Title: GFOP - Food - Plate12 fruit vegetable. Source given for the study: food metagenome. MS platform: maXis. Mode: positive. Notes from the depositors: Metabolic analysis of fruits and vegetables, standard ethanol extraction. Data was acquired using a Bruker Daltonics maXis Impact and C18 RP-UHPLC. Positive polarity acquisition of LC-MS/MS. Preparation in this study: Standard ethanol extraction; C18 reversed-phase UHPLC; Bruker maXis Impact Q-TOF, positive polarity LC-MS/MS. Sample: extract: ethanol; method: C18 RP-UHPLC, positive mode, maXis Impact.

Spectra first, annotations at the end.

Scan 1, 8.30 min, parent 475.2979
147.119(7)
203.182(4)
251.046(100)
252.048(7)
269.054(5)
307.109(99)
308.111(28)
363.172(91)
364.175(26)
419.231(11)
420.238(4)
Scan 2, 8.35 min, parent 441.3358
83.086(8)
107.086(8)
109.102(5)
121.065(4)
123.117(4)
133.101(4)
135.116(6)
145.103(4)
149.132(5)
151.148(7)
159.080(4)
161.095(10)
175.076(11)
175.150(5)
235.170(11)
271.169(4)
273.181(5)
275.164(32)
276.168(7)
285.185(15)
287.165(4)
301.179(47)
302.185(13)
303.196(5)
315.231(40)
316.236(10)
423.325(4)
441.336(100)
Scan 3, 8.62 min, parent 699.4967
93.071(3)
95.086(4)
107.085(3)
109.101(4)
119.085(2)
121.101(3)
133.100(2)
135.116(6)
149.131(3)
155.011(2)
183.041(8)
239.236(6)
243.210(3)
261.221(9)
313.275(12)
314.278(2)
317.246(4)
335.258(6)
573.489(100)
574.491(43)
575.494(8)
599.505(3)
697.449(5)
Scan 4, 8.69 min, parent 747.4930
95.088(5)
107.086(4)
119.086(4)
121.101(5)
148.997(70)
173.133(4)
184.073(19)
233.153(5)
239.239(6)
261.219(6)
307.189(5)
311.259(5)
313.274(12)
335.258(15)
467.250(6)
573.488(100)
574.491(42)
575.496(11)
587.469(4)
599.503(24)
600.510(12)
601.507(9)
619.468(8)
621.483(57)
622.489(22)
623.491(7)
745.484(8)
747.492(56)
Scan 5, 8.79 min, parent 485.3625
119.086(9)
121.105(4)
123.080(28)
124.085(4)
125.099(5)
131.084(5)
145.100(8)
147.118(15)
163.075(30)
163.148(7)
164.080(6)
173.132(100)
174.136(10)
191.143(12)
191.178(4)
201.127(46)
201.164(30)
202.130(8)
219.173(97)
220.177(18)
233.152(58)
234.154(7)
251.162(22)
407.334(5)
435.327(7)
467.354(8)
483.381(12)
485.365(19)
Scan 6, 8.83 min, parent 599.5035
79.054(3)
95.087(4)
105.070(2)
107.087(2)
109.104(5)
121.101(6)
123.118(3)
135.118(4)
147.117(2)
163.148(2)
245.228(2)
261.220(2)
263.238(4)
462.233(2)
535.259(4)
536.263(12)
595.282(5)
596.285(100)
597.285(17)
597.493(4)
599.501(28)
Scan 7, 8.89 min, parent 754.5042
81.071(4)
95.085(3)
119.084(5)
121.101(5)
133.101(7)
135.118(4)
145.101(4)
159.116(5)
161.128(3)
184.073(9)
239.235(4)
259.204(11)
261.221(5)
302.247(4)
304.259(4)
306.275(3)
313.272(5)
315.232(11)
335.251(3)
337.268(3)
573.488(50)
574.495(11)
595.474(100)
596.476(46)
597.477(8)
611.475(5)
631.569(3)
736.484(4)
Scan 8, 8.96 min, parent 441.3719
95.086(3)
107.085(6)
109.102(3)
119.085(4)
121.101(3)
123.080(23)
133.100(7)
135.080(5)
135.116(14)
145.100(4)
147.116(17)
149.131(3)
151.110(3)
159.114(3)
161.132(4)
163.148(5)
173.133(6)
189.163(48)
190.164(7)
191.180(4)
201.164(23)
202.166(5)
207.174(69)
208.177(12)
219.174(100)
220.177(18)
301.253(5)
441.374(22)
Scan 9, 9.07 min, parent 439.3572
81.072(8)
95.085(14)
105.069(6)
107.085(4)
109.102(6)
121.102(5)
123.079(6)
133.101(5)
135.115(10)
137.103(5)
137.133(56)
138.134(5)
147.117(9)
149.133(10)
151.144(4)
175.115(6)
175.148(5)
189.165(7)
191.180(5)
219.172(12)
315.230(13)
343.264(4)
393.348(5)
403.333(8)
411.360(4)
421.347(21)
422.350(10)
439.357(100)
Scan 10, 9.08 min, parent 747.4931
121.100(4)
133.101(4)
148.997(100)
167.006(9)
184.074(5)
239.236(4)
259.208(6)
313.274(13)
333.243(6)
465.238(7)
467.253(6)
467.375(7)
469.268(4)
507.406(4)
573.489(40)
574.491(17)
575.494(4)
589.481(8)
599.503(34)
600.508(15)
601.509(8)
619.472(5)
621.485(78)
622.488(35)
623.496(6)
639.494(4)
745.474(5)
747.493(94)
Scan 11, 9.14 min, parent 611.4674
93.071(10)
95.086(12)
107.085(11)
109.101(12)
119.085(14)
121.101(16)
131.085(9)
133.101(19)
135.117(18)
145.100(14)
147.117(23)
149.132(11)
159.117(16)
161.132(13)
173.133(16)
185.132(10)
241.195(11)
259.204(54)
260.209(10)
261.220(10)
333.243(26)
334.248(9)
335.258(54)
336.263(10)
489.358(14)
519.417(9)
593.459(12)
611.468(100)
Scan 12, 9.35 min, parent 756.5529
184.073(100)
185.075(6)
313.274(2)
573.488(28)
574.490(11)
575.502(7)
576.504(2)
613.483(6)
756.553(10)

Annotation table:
1 (475.2979): C28H44O4P+; most likely C28H43O4P as [M+H]+. No structure assigned. Likely class: Organic phosphoric acids and derivatives.
Fragment ions: 251.046 C12H12O4P+; 307.109 C16H20O4P+; 363.172 C20H28O4P+
Possible structures for C28H43O4P [M+H]+ (probability): bis(2,4-ditert-butylphenyl) hydrogen phosphate, CC(C)(C)c1ccc(OP(=O)(O)Oc2ccc(C(C)(C)C)cc2C(C)(C)C)c(C(C)(C)C)c1, p=0.30; bis(2,6-ditert-butylphenyl) hydrogen phosphate, CC(C)(C)c1cccc(C(C)(C)C)c1OP(=O)(O)Oc1c(C(C)(C)C)cccc1C(C)(C)C, p=0.07; CC(C)(C)CC(C)(C)c1ccc(OP(=O)(O)Oc2ccc(C(C)(C)CC(C)(C)C)cc2)cc1, p=0.04; bis(3,5-ditert-butylphenyl) hydrogen phosphate, CC(C)(C)c1cc(OP(=O)(O)Oc2cc(C(C)(C)C)cc(C(C)(C)C)c2)cc(C(C)(C)C)c1, p=0.03; other, p=0.56
2 (441.3358): Tentative composition C29H45O3+.
Fragment ions: 83.086 C6H11+; 107.086 C8H11+; 121.065 C8H9O+; 123.117 C9H15+; 133.101 C10H13+; 135.116 C10H15+; 149.132 C11H17+; 151.148 C11H19+; 159.080 C11H11O+; 161.095 C11H13O+; 175.076 C11H11O2+; 235.170 C15H23O2+; 271.169 C18H23O2+; 275.164 C17H23O3+; 285.185 C19H25O2+; 301.179 C19H25O3+; 303.196 C19H27O3+; 315.231 C21H31O2+; 423.325 C29H43O2+ (loss of H2O); 441.336 C29H45O3+ precursor
3 (699.4967): C39H72O8P+; most likely C39H71O8P as [M+H]+. No structure assigned. Likely class: Glycerophospholipids.
Fragment ions: 135.116 C10H15+; 183.041 C5H12O5P+; 239.236 C16H31O+; 261.221 C18H29O+; 313.275 C19H37O3+; 335.258 C21H35O3+; 573.489 C37H65O4+
Possible structures for C39H71O8P [M+H]+ (probability): CCC=CCC=CCC=CCCCCCCCC(=O)OC(COC(=O)CCCCCCCCCCCCCCC)COP(=O)(O)OCC, p=0.30; CCC=CCC=CCC=CCCCCCCCC(=O)OCC(COP(=O)(O)OCC)OC(=O)CCCCCCCCCCCCCCC (in silico), p=0.04; other, p=0.66
4 (747.4930): [M+Na]+ of C41H73O8P: CCCCCC=CCC=CCCCCCCCC(=O)OCC(COP(=O)(O)OCC)OC(=O)CCCCCCCC=CCC=CCCCCC, or an isomer much like it. Likely class: Glycerophospholipids.
Fragment ions: 107.086 C8H11+; 121.101 C9H13+; 148.997 C2H7NaO4P+; 173.133 C13H17+; 184.073 C9H12O4+•; 233.153 C15H21O2+; 261.219 C16H30NaO+; 307.189 C18H27O4+; 311.259 C19H35O3+; 313.274 C19H37O3+; 335.258 C21H35O3+; 573.488 C37H65O4+; 747.492 C41H73NaO8P+ precursor
Possible structures for C41H73O8P [M+Na]+ (probability): CCCCCC=CCC=CCCCCCCCC(=O)OCC(COP(=O)(O)OCC)OC(=O)CCCCCCCC=CCC=CCCCCC, p=0.26; CCCCCC=CCC=CCC=CCC=CCCCC(=O)OC(COC(=O)CCCCCCCCCCCCCCC)COP(=O)(O)OCC, p=0.12; CCC=CCC=CCC=CCC=CCCC(=O)OC(COC(=O)CCCCCCCCCCCCCCCCCCC)COP(=O)(O)OCC, p=0.06; other, p=0.56
5 (485.3625): Composition C31H49O4+; not identified further.
Fragment ions: 119.086 C9H11+; 123.080 C8H11O+; 131.084 C10H11+; 145.100 C11H13+; 163.075 C10H11O2+; 163.148 C12H19+; 173.132 C13H17+; 191.143 C13H19O+; 191.178 C14H23+; 201.127 C14H17O+; 201.164 C15H21+; 219.173 C15H23O+; 233.152 C15H21O2+; 485.365 C31H49O4+ precursor
6 (599.5035): Unassigned.
7 (754.5042): Composition C41H73NO9P+; not identified further. Likely class: Glycerophospholipids.
Fragment ions: 121.101 C9H13+; 133.101 C10H13+; 145.101 C11H13+; 159.116 C12H15+; 184.073 C5H15NO4P+; 259.204 C18H27O+; 261.221 C18H29O+; 313.272 C19H37O3+; 315.232 C21H31O2+; 573.488 C37H65O4+
8 (441.3719): Composition C30H49O2+; not identified further.
Fragment ions: 107.085 C8H11+; 119.085 C9H11+; 123.080 C8H11O+; 133.100 C10H13+; 135.080 C9H11O+; 135.116 C10H15+; 147.116 C11H15+; 161.132 C12H17+; 163.148 C12H19+; 173.133 C13H17+; 189.163 C14H21+; 201.164 C15H21+; 207.174 C14H23O+; 219.174 C15H23O+; 301.253 C21H33O+; 441.374 C30H49O2+ precursor
9 (439.3572): Composition C30H47O2+; not identified further.
Fragment ions: 95.085 C7H11+; 105.069 C8H9+; 107.085 C8H11+; 109.102 C8H13+; 121.102 C9H13+; 133.101 C10H13+; 137.133 C10H17+; 147.117 C11H15+; 149.133 C11H17+; 175.148 C13H19+; 191.180 C14H23+; 315.230 C21H31O2+; 343.264 C23H35O2+ (loss of C7H12); 403.333 C30H43+ (loss of 2 H2O); 411.360 C29H47O+ (loss of CO); 421.347 C30H45O+ (loss of H2O); 439.357 C30H47O2+ precursor
10 (747.4931): [M+Na]+ of C41H73O8P: CCCCCC=CCC=CCCCCCCCC(=O)OCC(COP(=O)(O)OCC)OC(=O)CCCCCCCC=CCC=CCCCCC, or an isomer much like it. Likely class: Glycerophospholipids.
Fragment ions: 148.997 C2H7NaO4P+; 313.274 C19H37O3+; 333.243 C21H33O3+; 573.489 C37H65O4+; 599.503 C39H67O4+; 747.493 C41H73NaO8P+ precursor
Possible structures for C41H73O8P [M+Na]+ (probability): CCCCCC=CCC=CCCCCCCCC(=O)OCC(COP(=O)(O)OCC)OC(=O)CCCCCCCC=CCC=CCCCCC, p=0.26; CCCCCC=CCC=CCC=CCC=CCCCC(=O)OC(COC(=O)CCCCCCCCCCCCCCC)COP(=O)(O)OCC, p=0.12; CCC=CCC=CCC=CCC=CCCC(=O)OC(COC(=O)CCCCCCCCCCCCCCCCCCC)COP(=O)(O)OCC, p=0.06; other, p=0.56
11 (611.4674): Composition C39H63O5+; not identified further.
Fragment ions: 95.086 C7H11+; 107.085 C8H11+; 109.101 C8H13+; 119.085 C9H11+; 121.101 C9H13+; 131.085 C10H11+; 133.101 C10H13+; 135.117 C10H15+; 147.117 C11H15+; 149.132 C11H17+; 159.117 C12H15+; 161.132 C12H17+; 173.133 C13H17+; 185.132 C14H17+; 241.195 C18H25+; 259.204 C18H27O+; 261.220 C18H29O+; 333.243 C21H33O3+; 335.258 C21H35O3+; 489.358 C30H49O5+; 519.417 C36H55O2+ (loss of C3H8O3); 611.468 C39H63O5+ precursor
12 (756.5529): Fragments are those of a phosphatidylcholine. Mass fits PC 34:3, C42H78NO8P, as [M+H]+.
Fragment ions: 184.073 C5H15NO4P+; 573.488 C37H65O4+; 575.502 C37H67O4+; 613.483 C39H65O5+; 756.553 C42H79NO8P+ precursor
